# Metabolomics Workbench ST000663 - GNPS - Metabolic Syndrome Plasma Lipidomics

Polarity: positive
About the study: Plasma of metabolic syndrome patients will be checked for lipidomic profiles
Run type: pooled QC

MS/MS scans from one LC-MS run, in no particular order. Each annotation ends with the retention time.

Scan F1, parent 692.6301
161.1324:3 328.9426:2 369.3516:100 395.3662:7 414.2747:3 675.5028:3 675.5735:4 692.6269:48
Level 3: CE 20:3 | C47H78O2 | [M+NH4]+. The chain is known only by its carbons and double bonds. Eluted at 10.96 min.
Fragment ions: m/z 369.3516 C27H45+; m/z 395.3662 C29H47+; m/z 692.6269 C47H82NO2+ precursor

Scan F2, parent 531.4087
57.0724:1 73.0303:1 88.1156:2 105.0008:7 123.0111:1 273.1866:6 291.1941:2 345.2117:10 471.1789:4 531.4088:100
[M+H]+ of C30H58O5S; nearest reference C(CCCOC(=O)CCSCCC(=O)OCCCCCCCCCCCC)CCC(O)CCCCC, or a close isomer. The spectrum does not place double bonds or branches. Eluted at 14.25 min.
Fragment ions: m/z 105.0008 C3H5O2S+; m/z 123.0111 C3H7O3S+; m/z 273.1866 C18H25O2+; m/z 345.2117 C18H33O4S+ loss of C12H26O; m/z 531.4088 C30H59O5S+ precursor

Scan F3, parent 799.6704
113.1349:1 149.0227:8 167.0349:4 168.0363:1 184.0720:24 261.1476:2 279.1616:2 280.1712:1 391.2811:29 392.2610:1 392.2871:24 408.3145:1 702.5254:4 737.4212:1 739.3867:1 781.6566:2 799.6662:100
sphingomyelin; SM 41:2;O2; C46H91N2O6P; [M+H]+. Eluted at 7.67 min.
Fragment ions: m/z 149.0227 C8H5O3+; m/z 261.1476 C16H21O3+; m/z 781.6566 C46H90N2O5P+ loss of H2O; m/z 799.6662 C46H92N2O6P+ precursor

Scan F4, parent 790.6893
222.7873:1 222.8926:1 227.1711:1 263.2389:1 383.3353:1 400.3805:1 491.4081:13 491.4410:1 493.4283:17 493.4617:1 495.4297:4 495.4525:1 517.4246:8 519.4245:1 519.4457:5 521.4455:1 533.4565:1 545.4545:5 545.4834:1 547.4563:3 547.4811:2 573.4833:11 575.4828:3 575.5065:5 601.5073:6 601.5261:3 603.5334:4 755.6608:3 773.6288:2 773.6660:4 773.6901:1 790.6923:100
Composition C49H92NO6+; not identified further. Confidence 1.00. Eluted at 9.69 min.
Fragment ions: m/z 491.4081 C31H55O4+; m/z 493.4283 C31H57O4+; m/z 493.4617 C32H61O3+; m/z 517.4246 C33H57O4+; m/z 545.4545 C35H61O4+; m/z 575.5065 C37H67O4+; m/z 601.5073 C38H67NO4+•; m/z 603.5334 C39H71O4+ loss of C10H21NO2; m/z 773.6660 C49H89O6+ loss of NH3; m/z 790.6923 C49H92NO6+ precursor

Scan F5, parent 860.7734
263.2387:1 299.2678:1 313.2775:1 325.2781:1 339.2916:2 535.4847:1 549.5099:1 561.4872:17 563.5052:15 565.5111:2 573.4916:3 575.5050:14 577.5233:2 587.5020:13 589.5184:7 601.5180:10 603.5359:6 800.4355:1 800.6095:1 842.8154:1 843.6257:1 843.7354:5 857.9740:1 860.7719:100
Composition C54H102NO6+; not identified further. Confidence 1.00. Eluted at 10.40 min.
Fragment ions: m/z 263.2387 C18H31O+; m/z 339.2916 C21H39O3+; m/z 561.4872 C36H65O4+; m/z 563.5052 C36H67O4+; m/z 575.5050 C37H67O4+; m/z 587.5020 C38H67O4+; m/z 589.5184 C38H69O4+; m/z 601.5180 C39H69O4+; m/z 603.5359 C39H71O4+; m/z 860.7719 C54H102NO6+ precursor
